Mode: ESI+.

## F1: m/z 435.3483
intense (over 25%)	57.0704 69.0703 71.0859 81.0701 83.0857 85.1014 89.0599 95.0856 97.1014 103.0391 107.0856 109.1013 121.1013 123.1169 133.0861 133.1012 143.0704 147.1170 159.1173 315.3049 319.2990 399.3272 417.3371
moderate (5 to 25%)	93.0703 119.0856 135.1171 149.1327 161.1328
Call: The ion is C27H47O4+. Eluted at 451 s.
Possible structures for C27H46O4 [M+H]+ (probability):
- cholest-7-en-3beta,5alpha,6alpha,9alpha-tetrol, CC(C)CCCC(C)C1CCC2C3=CC(O)C4(O)CC(O)CCC4(C)C3(O)CCC21C (0.05)
- CC(C)CCCC(C)C1CCC2C3CC(=O)OC4(O)CC(O)CCC4(C)C3CCC12C (in silico) (0.04)
- CC(C)CCCC(C)C1CCC2C3OC(=O)CC4C(O)C(O)CCC4(C)C3CCC12C (0.04)
- something else (0.87)
Peak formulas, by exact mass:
- 57.0704 C4H9+
- 69.0703 C5H9+
- 71.0859 C5H11+
- 81.0701 C6H9+
- 83.0857 C6H11+
- 85.1014 C6H13+
- 93.0703 C7H9+
- 95.0856 C7H11+
- 97.1014 C7H13+
- 103.0391 C4H7O3+
- 107.0856 C8H11+
- 109.1013 C8H13+
- 119.0856 C9H11+
- 123.1169 C9H15+
- 133.1012 C10H13+
- 135.1171 C10H15+
- 143.0704 C7H11O3+
- 147.1170 C11H15+
- 149.1327 C11H17+
- 159.1173 C12H15+
- 161.1328 C12H17+
- 315.3049 C23H39+
- 319.2990 C22H39O+
- 399.3272 C27H43O2+ loss of 2 H2O
- 417.3371 C27H45O3+ loss of H2O

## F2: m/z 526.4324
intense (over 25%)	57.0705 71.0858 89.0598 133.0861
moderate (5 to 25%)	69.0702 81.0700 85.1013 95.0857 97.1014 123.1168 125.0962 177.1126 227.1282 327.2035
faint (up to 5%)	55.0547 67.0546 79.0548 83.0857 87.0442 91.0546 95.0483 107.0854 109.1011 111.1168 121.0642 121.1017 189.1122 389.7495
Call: Likely formula C27H56O8 ([M+NH4]+, ion C27H60NO8+). Likely class: Organooxygen compounds. Eluted at 459 s.
Possible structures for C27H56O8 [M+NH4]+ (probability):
- CCCCCCCCCCCCCOCCOCCOCCOCCOCCOCCOCCO (0.30)
- CC(C)CCCCCCCCCCOCCOCCOCCOCCOCCOCCOCCO (0.06)
- something else (0.64)
Peak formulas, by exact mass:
- 57.0705 C4H9+
- 67.0546 C5H7+
- 69.0702 C5H9+
- 71.0858 C5H11+
- 81.0700 C6H9+
- 83.0857 C6H11+
- 85.1013 C6H13+
- 95.0857 C7H11+
- 97.1014 C7H13+
- 109.1011 C8H13+
- 123.1168 C9H15+
- 125.0962 C8H13O+
- 189.1122 C9H17O4+
- 227.1282 C12H19O4+

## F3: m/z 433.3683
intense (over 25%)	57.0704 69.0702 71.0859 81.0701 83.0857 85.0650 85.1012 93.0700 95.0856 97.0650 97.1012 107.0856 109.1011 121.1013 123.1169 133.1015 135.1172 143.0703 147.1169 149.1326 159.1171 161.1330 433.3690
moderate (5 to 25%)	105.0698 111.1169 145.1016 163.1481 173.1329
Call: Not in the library, but it fragments like Cholestan-3-One (CC(C)CCCC(C)C1CCC2C3CCC4CC(=O)CCC4(C)C3CCC12C) offset by +46.0055 = +CH2O2. (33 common, 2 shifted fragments) Formula C28H48O3, [M+H]+. The link is tentative. Eluted at 462 s.
Peak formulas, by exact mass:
- 57.0704 C4H9+
- 69.0702 C5H9+
- 71.0859 C5H11+
- 81.0701 C6H9+
- 83.0857 C6H11+
- 85.1012 C6H13+
- 93.0700 C7H9+
- 95.0856 C7H11+
- 97.1012 C7H13+
- 105.0698 C8H9+
- 107.0856 C8H11+
- 109.1011 C8H13+
- 111.1169 C8H15+
- 123.1169 C9H15+
- 133.1015 C10H13+
- 135.1172 C10H15+
- 145.1016 C11H13+
- 147.1169 C11H15+
- 149.1326 C11H17+
- 159.1171 C12H15+
- 161.1330 C12H17+
- 163.1481 C12H19+
- 173.1329 C13H17+
- 433.3690 precursor

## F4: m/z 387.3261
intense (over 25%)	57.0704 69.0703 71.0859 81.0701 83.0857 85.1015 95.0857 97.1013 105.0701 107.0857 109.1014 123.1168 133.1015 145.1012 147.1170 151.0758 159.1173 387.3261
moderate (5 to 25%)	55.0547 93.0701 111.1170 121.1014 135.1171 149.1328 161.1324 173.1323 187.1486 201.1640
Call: Tentative composition C26H43O2+. Eluted at 463 s.
Peak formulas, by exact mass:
- 55.0547 C4H7+
- 57.0704 C4H9+
- 69.0703 C5H9+
- 71.0859 C5H11+
- 81.0701 C6H9+
- 83.0857 C6H11+
- 85.1015 C6H13+
- 93.0701 C7H9+
- 95.0857 C7H11+
- 97.1013 C7H13+
- 105.0701 C8H9+
- 107.0857 C8H11+
- 109.1014 C8H13+
- 111.1170 C8H15+
- 123.1168 C9H15+
- 133.1015 C10H13+
- 135.1171 C10H15+
- 145.1012 C11H13+
- 147.1170 C11H15+
- 149.1328 C11H17+
- 151.0758 C9H11O2+
- 159.1173 C12H15+
- 161.1324 C12H17+
- 173.1323 C13H17+
- 187.1486 C14H19+
- 201.1640 C15H21+
- 387.3261 precursor

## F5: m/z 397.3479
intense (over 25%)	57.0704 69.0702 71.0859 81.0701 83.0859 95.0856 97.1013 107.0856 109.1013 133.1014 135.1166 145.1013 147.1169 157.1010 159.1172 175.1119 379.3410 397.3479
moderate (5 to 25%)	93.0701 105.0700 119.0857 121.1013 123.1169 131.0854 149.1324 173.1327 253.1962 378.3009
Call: The ion is C28H45O+. Likely class: Steroids and steroid derivatives. Eluted at 464 s.
Peak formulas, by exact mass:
- 57.0704 C4H9+
- 69.0702 C5H9+
- 71.0859 C5H11+
- 81.0701 C6H9+
- 83.0859 C6H11+
- 93.0701 C7H9+
- 95.0856 C7H11+
- 97.1013 C7H13+
- 105.0700 C8H9+
- 107.0856 C8H11+
- 109.1013 C8H13+
- 119.0857 C9H11+
- 123.1169 C9H15+
- 131.0854 C10H11+
- 133.1014 C10H13+
- 135.1166 C10H15+
- 145.1013 C11H13+
- 147.1169 C11H15+
- 149.1324 C11H17+
- 157.1010 C12H13+
- 159.1172 C12H15+
- 173.1327 C13H17+
- 175.1119 C12H15O+
- 253.1962 C19H25+
- 397.3479 precursor

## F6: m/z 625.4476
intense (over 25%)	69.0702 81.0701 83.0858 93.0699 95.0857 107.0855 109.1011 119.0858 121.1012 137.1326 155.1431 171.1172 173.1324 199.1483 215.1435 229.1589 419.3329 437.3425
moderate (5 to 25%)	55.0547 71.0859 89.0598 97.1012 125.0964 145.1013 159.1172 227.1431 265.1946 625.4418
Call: The ion is C39H61O6+. Eluted at 465 s.
Peak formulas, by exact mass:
- 55.0547 C4H7+
- 69.0702 C5H9+
- 71.0859 C5H11+
- 81.0701 C6H9+
- 83.0858 C6H11+
- 93.0699 C7H9+
- 95.0857 C7H11+
- 97.1012 C7H13+
- 107.0855 C8H11+
- 109.1011 C8H13+
- 119.0858 C9H11+
- 125.0964 C8H13O+
- 137.1326 C10H17+
- 145.1013 C11H13+
- 155.1431 C10H19O+
- 159.1172 C12H15+
- 171.1172 C13H15+
- 173.1324 C13H17+
- 199.1483 C15H19+
- 215.1435 C15H19O+
- 227.1431 C16H19O+
- 229.1589 C16H21O+
- 265.1946 C20H25+
- 419.3329 C30H43O+
- 437.3425 C30H45O2+
- 625.4418 precursor

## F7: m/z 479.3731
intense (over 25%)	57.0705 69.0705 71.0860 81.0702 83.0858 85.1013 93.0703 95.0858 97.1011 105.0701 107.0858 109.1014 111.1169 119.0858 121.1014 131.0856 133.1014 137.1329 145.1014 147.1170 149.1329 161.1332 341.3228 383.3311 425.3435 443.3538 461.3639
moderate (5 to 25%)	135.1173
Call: Likely formula C29H50O5 ([M+H]+, ion C29H51O5+). Eluted at 467 s.
Peak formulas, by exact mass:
- 57.0705 C4H9+
- 69.0705 C5H9+
- 71.0860 C5H11+
- 81.0702 C6H9+
- 83.0858 C6H11+
- 85.1013 C6H13+
- 93.0703 C7H9+
- 95.0858 C7H11+
- 97.1011 C7H13+
- 105.0701 C8H9+
- 107.0858 C8H11+
- 109.1014 C8H13+
- 111.1169 C8H15+
- 119.0858 C9H11+
- 131.0856 C10H11+
- 133.1014 C10H13+
- 135.1173 C10H15+
- 137.1329 C10H17+
- 145.1014 C11H13+
- 147.1170 C11H15+
- 149.1329 C11H17+
- 161.1332 C12H17+
- 383.3311 C27H43O+ loss of C2H8O4
- 425.3435 C29H45O2+ loss of 3 H2O
- 443.3538 C29H47O3+ loss of 2 H2O
- 461.3639 C29H49O4+ loss of H2O

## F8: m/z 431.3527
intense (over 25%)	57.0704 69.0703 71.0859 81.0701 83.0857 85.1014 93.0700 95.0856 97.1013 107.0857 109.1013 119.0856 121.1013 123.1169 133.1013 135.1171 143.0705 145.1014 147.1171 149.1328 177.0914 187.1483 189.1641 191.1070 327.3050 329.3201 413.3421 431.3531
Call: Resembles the [M+H-H2O]+ spectrum of 22R-hydroxycholesterol (LMST01010086) (CC(C)CCC(O)C(C)C1CCC2C3CC=C4CC(O)CCC4(C)C3CCC12C, m/z 385.3465); the precursor differs by +CH2O2. (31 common, 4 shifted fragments) That gives C28H47O3+. The formula is firmer than the structure. Eluted at 469 s.
Peak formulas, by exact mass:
- 57.0704 C4H9+
- 69.0703 C5H9+
- 71.0859 C5H11+
- 81.0701 C6H9+
- 83.0857 C6H11+
- 93.0700 C7H9+
- 95.0856 C7H11+
- 97.1013 C7H13+
- 107.0857 C8H11+
- 109.1013 C8H13+
- 119.0856 C9H11+
- 123.1169 C9H15+
- 133.1013 C10H13+
- 135.1171 C10H15+
- 145.1014 C11H13+
- 147.1171 C11H15+
- 149.1328 C11H17+
- 177.0914 C11H13O2+
- 187.1483 C14H19+
- 189.1641 C14H21+
- 191.1070 C12H15O2+
- 413.3421 C28H45O2+ loss of H2O
- 431.3531 precursor

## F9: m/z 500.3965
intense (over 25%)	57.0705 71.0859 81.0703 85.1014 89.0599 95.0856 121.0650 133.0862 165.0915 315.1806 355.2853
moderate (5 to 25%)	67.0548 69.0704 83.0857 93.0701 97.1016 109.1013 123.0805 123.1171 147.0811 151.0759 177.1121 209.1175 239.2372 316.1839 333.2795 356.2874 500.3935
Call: Likely formula C28H50O6 ([M+NH4]+, ion C28H54NO6+). Likely class: Benzene and substituted derivatives. Eluted at 471 s.
Possible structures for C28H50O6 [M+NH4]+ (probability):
- CCCCCCCCCCCCc1ccc(OCCOCCOCCOCCOCCO)cc1 (0.17)
- CCCCCCCCCC(C)(C)c1ccc(OCCOCCOCCOCCOCCO)cc1 (in silico) (0.05)
- something else (0.78)
Peak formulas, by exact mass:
- 57.0705 C4H9+
- 67.0548 C5H7+
- 69.0704 C5H9+
- 71.0859 C5H11+
- 81.0703 C6H9+
- 83.0857 C6H11+
- 85.1014 C6H13+
- 93.0701 C7H9+
- 95.0856 C7H11+
- 97.1016 C7H13+
- 109.1013 C8H13+
- 121.0650 C8H9O+
- 123.0805 C8H11O+
- 123.1171 C9H15+
- 147.0811 C10H11O+
- 151.0759 C9H11O2+
- 165.0915 C10H13O2+
- 209.1175 C12H17O3+
- 239.2372 C16H31O+
- 315.1806 C16H27O6+
- 355.2853 C21H39O4+
- 500.3935 precursor

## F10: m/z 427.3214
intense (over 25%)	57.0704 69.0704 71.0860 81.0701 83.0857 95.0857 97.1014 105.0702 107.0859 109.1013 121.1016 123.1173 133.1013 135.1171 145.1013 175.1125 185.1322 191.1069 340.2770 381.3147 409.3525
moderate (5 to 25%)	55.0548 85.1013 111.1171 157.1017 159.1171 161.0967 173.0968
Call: Tentative composition C28H43O3+. Eluted at 472 s.
Peak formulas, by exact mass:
- 55.0548 C4H7+
- 57.0704 C4H9+
- 69.0704 C5H9+
- 71.0860 C5H11+
- 81.0701 C6H9+
- 83.0857 C6H11+
- 85.1013 C6H13+
- 95.0857 C7H11+
- 97.1014 C7H13+
- 105.0702 C8H9+
- 107.0859 C8H11+
- 109.1013 C8H13+
- 111.1171 C8H15+
- 123.1173 C9H15+
- 133.1013 C10H13+
- 135.1171 C10H15+
- 145.1013 C11H13+
- 157.1017 C12H13+
- 159.1171 C12H15+
- 161.0967 C11H13O+
- 173.0968 C12H13O+
- 175.1125 C12H15O+
- 185.1322 C14H17+
- 191.1069 C12H15O2+
- 340.2770 C24H36O+•
- 381.3147 C27H41O+ loss of CH2O2

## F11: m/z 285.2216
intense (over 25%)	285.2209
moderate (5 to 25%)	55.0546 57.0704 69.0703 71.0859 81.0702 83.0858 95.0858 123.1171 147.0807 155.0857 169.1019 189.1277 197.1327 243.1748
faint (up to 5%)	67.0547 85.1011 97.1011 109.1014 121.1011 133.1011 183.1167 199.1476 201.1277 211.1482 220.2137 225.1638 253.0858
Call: Likely formula C20H28O ([M+H]+, ion C20H29O+). Eluted at 472 s.
Possible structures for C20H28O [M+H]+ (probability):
- 7-Dehydroabietanone, CC(C)c1ccc2c(c1)C(=O)CC1C(C)(C)CCCC21C (0.49)
- something else (0.51)
Peak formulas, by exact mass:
- 55.0546 C4H7+
- 57.0704 C4H9+
- 67.0547 C5H7+
- 69.0703 C5H9+
- 71.0859 C5H11+
- 81.0702 C6H9+
- 83.0858 C6H11+
- 85.1011 C6H13+
- 95.0858 C7H11+
- 97.1011 C7H13+
- 109.1014 C8H13+
- 123.1171 C9H15+
- 133.1011 C10H13+
- 147.0807 C10H11O+
- 155.0857 C12H11+
- 169.1019 C13H13+
- 183.1167 C14H15+
- 189.1277 C13H17O+ loss of C7H12
- 197.1327 C15H17+ loss of C5H12O
- 199.1476 C15H19+ loss of C5H10O
- 201.1277 C14H17O+ loss of C6H12
- 211.1482 C16H19+ loss of C4H10O
- 225.1638 C17H21+ loss of C3H8O
- 243.1748 C17H23O+ loss of C3H6
- 285.2209 precursor

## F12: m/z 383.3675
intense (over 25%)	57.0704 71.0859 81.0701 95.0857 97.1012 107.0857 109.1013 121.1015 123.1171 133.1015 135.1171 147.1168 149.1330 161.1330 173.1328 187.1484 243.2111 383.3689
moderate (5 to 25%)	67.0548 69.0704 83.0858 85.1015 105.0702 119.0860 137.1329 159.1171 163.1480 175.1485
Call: The ion is C28H47+. Likely class: Steroids and steroid derivatives. Eluted at 483 s.
Possible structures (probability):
- Campesterol, CC(C)C(C)CCC(C)C1CCC2C3CC=C4CC(O)CCC4(C)C3CCC12C as [M+H-H2O]+ (0.26)
- 6alpha-hydroxycampestanol, CC(C)C(C)CCC(C)C1CCC2C3CC(O)C4CC(O)CCC4(C)C3CCC12C as [M+H-2H2O]+ (0.04)
- something else (0.70)
Peak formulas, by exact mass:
- 57.0704 C4H9+
- 67.0548 C5H7+
- 69.0704 C5H9+
- 71.0859 C5H11+
- 81.0701 C6H9+
- 83.0858 C6H11+
- 85.1015 C6H13+
- 95.0857 C7H11+
- 97.1012 C7H13+
- 105.0702 C8H9+
- 107.0857 C8H11+
- 109.1013 C8H13+
- 119.0860 C9H11+
- 123.1171 C9H15+
- 133.1015 C10H13+
- 135.1171 C10H15+
- 137.1329 C10H17+
- 147.1168 C11H15+
- 149.1330 C11H17+
- 159.1171 C12H15+
- 161.1330 C12H17+
- 163.1480 C12H19+
- 173.1328 C13H17+
- 175.1485 C13H19+
- 187.1484 C14H19+
- 243.2111 C18H27+
- 383.3689 precursor

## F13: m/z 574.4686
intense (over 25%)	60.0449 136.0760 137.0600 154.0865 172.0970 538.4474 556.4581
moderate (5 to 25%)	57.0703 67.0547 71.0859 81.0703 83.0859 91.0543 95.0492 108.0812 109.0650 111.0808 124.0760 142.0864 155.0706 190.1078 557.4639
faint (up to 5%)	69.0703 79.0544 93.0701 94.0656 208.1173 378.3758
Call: Not annotated. Eluted at 486 s.

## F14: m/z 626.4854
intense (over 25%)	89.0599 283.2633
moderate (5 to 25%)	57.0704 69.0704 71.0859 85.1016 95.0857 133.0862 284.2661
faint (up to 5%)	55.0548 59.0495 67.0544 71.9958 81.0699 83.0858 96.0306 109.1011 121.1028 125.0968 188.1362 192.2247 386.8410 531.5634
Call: Likely formula C32H64O10 ([M+NH4]+, ion C32H68NO10+). Eluted at 493 s.
Possible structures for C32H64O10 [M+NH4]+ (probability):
- CCCCCCCCCCCCCCCC(=O)OCCOCCOCCOCCOCCOCCOCCOCCO (0.50)
- something else (0.50)
Peak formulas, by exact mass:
- 57.0704 C4H9+
- 69.0704 C5H9+
- 71.0859 C5H11+
- 85.1016 C6H13+
- 89.0599 C4H9O2+
- 95.0857 C7H11+
- 109.1011 C8H13+
- 133.0862 C6H13O3+
- 283.2633 C18H35O2+

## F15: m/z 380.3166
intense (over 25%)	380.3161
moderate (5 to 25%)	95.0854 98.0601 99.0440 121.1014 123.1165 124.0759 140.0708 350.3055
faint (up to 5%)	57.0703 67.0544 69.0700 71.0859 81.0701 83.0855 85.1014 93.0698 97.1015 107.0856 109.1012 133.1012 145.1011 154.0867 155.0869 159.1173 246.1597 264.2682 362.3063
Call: The ion is C23H42NO3+. Eluted at 493 s.
Peak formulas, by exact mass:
- 57.0703 C4H9+
- 67.0544 C5H7+
- 69.0700 C5H9+
- 71.0859 C5H11+
- 81.0701 C6H9+
- 83.0855 C6H11+
- 85.1014 C6H13+
- 93.0698 C7H9+
- 95.0854 C7H11+
- 97.1015 C7H13+
- 98.0601 C5H8NO+
- 99.0440 C5H7O2+
- 107.0856 C8H11+
- 109.1012 C8H13+
- 123.1165 C9H15+
- 124.0759 C7H10NO+
- 133.1012 C10H13+
- 140.0708 C7H10NO2+
- 145.1011 C11H13+
- 154.0867 C8H12NO2+
- 159.1173 C12H15+
- 264.2682 C18H34N+
- 350.3055 C22H40NO2+ loss of CH2O
- 362.3063 C23H40NO2+ loss of H2O
- 380.3161 precursor

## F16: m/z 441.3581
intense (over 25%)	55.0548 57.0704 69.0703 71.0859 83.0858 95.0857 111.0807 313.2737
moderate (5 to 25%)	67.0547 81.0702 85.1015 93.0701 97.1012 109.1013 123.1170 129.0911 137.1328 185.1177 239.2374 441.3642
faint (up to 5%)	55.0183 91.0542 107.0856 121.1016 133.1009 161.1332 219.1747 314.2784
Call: Ion C26H49O5+; neutral C26H48O5, RDBE 3; structure open. Eluted at 500 s.
Peak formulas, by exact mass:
- 55.0183 C3H3O+
- 55.0548 C4H7+
- 57.0704 C4H9+
- 67.0547 C5H7+
- 69.0703 C5H9+
- 71.0859 C5H11+
- 81.0702 C6H9+
- 83.0858 C6H11+
- 85.1015 C6H13+
- 93.0701 C7H9+
- 95.0857 C7H11+
- 97.1012 C7H13+
- 109.1013 C8H13+
- 111.0807 C7H11O+
- 123.1170 C9H15+
- 129.0911 C7H13O2+
- 137.1328 C10H17+
- 185.1177 C10H17O3+
- 219.1747 C15H23O+
- 239.2374 C16H31O+
- 313.2737 C19H37O3+

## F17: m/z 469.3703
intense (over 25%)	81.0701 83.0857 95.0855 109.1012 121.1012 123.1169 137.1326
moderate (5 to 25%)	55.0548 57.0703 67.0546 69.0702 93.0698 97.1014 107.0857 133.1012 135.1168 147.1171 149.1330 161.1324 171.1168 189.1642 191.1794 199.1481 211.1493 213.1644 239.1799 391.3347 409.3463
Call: The ion is C31H49O3+. Eluted at 505 s.
Peak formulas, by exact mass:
- 55.0548 C4H7+
- 57.0703 C4H9+
- 67.0546 C5H7+
- 69.0702 C5H9+
- 81.0701 C6H9+
- 83.0857 C6H11+
- 93.0698 C7H9+
- 95.0855 C7H11+
- 97.1014 C7H13+
- 107.0857 C8H11+
- 109.1012 C8H13+
- 123.1169 C9H15+
- 133.1012 C10H13+
- 135.1168 C10H15+
- 137.1326 C10H17+
- 147.1171 C11H15+
- 149.1330 C11H17+
- 161.1324 C12H17+
- 171.1168 C13H15+
- 189.1642 C14H21+
- 191.1794 C14H23+
- 199.1481 C15H19+
- 211.1493 C16H19+
- 213.1644 C16H21+
- 239.1799 C18H23+
- 391.3347 C29H43+ loss of C2H6O3
- 409.3463 C29H45O+ loss of C2H4O2

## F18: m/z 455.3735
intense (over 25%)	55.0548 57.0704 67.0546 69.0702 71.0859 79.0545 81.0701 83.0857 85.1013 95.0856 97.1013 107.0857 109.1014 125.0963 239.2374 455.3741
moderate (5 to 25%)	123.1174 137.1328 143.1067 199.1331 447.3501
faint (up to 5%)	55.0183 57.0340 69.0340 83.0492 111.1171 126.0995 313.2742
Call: Tentative composition C27H51O5+. Likely class: Glycerolipids. Eluted at 508 s.
Peak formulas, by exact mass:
- 55.0548 C4H7+
- 57.0340 C3H5O+
- 57.0704 C4H9+
- 67.0546 C5H7+
- 69.0340 C4H5O+
- 69.0702 C5H9+
- 71.0859 C5H11+
- 79.0545 C6H7+
- 81.0701 C6H9+
- 83.0857 C6H11+
- 85.1013 C6H13+
- 95.0856 C7H11+
- 97.1013 C7H13+
- 107.0857 C8H11+
- 109.1014 C8H13+
- 123.1174 C9H15+
- 125.0963 C8H13O+
- 137.1328 C10H17+
- 143.1067 C8H15O2+
- 199.1331 C11H19O3+
- 239.2374 C16H31O+
- 313.2742 C19H37O3+
- 455.3741 precursor

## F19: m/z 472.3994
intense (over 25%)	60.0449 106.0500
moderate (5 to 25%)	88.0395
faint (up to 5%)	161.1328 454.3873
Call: The ion is C27H54NO5+. Eluted at 512 s.
Peak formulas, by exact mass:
- 60.0449 C2H6NO+
- 88.0395 C3H6NO2+
- 106.0500 C3H8NO3+

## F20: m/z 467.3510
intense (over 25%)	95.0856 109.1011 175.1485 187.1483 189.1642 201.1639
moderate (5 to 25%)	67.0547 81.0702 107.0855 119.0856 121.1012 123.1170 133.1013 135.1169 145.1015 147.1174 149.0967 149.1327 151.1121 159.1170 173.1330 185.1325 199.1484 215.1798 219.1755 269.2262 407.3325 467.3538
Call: The ion is C31H47O3+. Likely class: Prenol lipids. Eluted at 514 s.
Peak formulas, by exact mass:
- 67.0547 C5H7+
- 81.0702 C6H9+
- 95.0856 C7H11+
- 107.0855 C8H11+
- 109.1011 C8H13+
- 119.0856 C9H11+
- 123.1170 C9H15+
- 133.1013 C10H13+
- 135.1169 C10H15+
- 145.1015 C11H13+
- 147.1174 C11H15+
- 149.0967 C10H13O+
- 149.1327 C11H17+
- 151.1121 C10H15O+
- 159.1170 C12H15+
- 173.1330 C13H17+
- 175.1485 C13H19+
- 185.1325 C14H17+
- 187.1483 C14H19+
- 189.1642 C14H21+
- 199.1484 C15H19+
- 201.1639 C15H21+
- 215.1798 C16H23+
- 219.1755 C15H23O+
- 269.2262 C20H29+
- 407.3325 C29H43O+ loss of C2H4O2
- 467.3538 precursor

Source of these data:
Organism or sample type: Homo sapiens
Mass spectrometer: Q Exactive
Extract: 90% ethanol
Swab type: S3
Method: C18 RP-UHPLC Q Exactive positive
Material: feces
Dataset: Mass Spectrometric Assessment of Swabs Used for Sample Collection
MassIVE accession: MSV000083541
